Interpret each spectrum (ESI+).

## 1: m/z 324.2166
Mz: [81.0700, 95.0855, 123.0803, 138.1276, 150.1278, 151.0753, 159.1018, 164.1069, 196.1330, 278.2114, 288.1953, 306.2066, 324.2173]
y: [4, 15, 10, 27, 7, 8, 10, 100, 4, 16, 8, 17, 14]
label: ["C6H9+", "C7H11+", "C8H11O+", "C9H16N+ (loss of C9H14O4)", "C10H16N+ (loss of C8H14O4)", "C9H11O2+ (loss of C9H19NO2)", "C8H15O3+ (loss of C10H15NO)", "C10H14NO+ (loss of C8H16O3)", "C11H18NO2+ (loss of C7H12O2)", "C17H28NO2+ (loss of CH2O2)", "C18H26NO2+ (loss of 2 H2O)", "C18H28NO3+ (loss of H2O)", "C18H30NO4+ precursor"]
Likely formula C18H29NO4 ([M+H]+, ion C18H30NO4+). (p = 0.91). tR 324 s.

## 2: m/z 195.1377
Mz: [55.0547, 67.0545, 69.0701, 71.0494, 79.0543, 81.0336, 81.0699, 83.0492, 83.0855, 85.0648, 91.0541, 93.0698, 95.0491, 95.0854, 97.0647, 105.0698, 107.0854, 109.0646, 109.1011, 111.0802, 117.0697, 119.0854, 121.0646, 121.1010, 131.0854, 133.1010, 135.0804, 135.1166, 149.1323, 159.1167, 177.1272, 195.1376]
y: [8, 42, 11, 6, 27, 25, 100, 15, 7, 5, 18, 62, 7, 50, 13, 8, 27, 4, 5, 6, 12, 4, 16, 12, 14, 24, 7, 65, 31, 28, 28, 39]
label: ["C4H7+ (loss of C8H12O2)", "C5H7+ (loss of C7H12O2)", "C5H9+ (loss of C7H10O2)", "C4H7O+ (loss of C8H12O)", "C6H7+ (loss of C6H12O2)", "C5H5O+ (loss of C7H14O)", "C6H9+ (loss of C6H10O2)", "C5H7O+ (loss of C7H12O)", "C6H11+ (loss of C6H8O2)", "C5H9O+ (loss of C7H10O)", "C7H7+ (loss of C5H12O2)", "C7H9+ (loss of C5H10O2)", "C6H7O+ (loss of C6H12O)", "C7H11+ (loss of C5H8O2)", "C6H9O+ (loss of C6H10O)", "C8H9+ (loss of C4H10O2)", "C8H11+ (loss of C4H8O2)", "C7H9O+ (loss of C5H10O)", "C8H13+ (loss of C4H6O2)", "C7H11O+ (loss of C5H8O)", "C9H9+ (loss of C3H10O2)", "C9H11+ (loss of C3H8O2)", "C8H9O+ (loss of C4H10O)", null, "C10H11+ (loss of C2H8O2)", "C10H13+ (loss of C2H6O2)", "C9H11O+ (loss of C3H8O)", "C10H15+ (loss of C2H4O2)", "C11H17+ (loss of CH2O2)", "C12H15+ (loss of 2 H2O)", "C12H17O+ (loss of H2O)", "C12H19O2+ precursor"]
Ion formula C12H19O2+; adduct and structure open. (p = 1.00). tR 330 s.

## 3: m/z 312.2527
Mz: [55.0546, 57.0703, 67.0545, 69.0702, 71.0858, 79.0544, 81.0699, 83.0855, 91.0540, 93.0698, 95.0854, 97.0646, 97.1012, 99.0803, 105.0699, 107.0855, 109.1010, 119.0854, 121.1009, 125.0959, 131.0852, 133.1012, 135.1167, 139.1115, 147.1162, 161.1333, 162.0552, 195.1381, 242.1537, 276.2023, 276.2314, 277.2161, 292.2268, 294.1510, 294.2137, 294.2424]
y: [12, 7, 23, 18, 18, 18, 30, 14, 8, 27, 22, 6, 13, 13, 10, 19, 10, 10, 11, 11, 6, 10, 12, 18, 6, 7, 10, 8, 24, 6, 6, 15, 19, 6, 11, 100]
label: ["C4H7+", "C4H9+", "C5H7+", "C5H9+", "C5H11+", "C6H7+", "C6H9+", "C6H11+", "C7H7+", "C7H9+", "C7H11+", "C6H9O+", "C7H13+", "C6H11O+", "C8H9+", "C8H11+", "C8H13+", "C9H11+ (loss of C9H23NO3)", null, "C8H13O+ (loss of C10H21NO2)", "C10H11+ (loss of C8H23NO3)", "C10H13+ (loss of C8H21NO3)", "C10H15+ (loss of C8H19NO3)", "C9H15O+ (loss of C9H19NO2)", "C11H15+ (loss of C7H19NO3)", "C12H17+ (loss of C6H17NO3)", null, "C12H19O2+ (loss of C6H15NO)", null, null, "C18H30NO+ (loss of 2 H2O)", "C18H29O2+ (loss of H2O + NH3)", null, null, null, "C18H32NO2+ (loss of H2O)"]
Likely formula C18H33NO3 ([M+H]+, ion C18H34NO3+). (p = 0.71). tR 334 s.

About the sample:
Source given for the study: environmental samples
Acquired on: Q Exactive
Preparation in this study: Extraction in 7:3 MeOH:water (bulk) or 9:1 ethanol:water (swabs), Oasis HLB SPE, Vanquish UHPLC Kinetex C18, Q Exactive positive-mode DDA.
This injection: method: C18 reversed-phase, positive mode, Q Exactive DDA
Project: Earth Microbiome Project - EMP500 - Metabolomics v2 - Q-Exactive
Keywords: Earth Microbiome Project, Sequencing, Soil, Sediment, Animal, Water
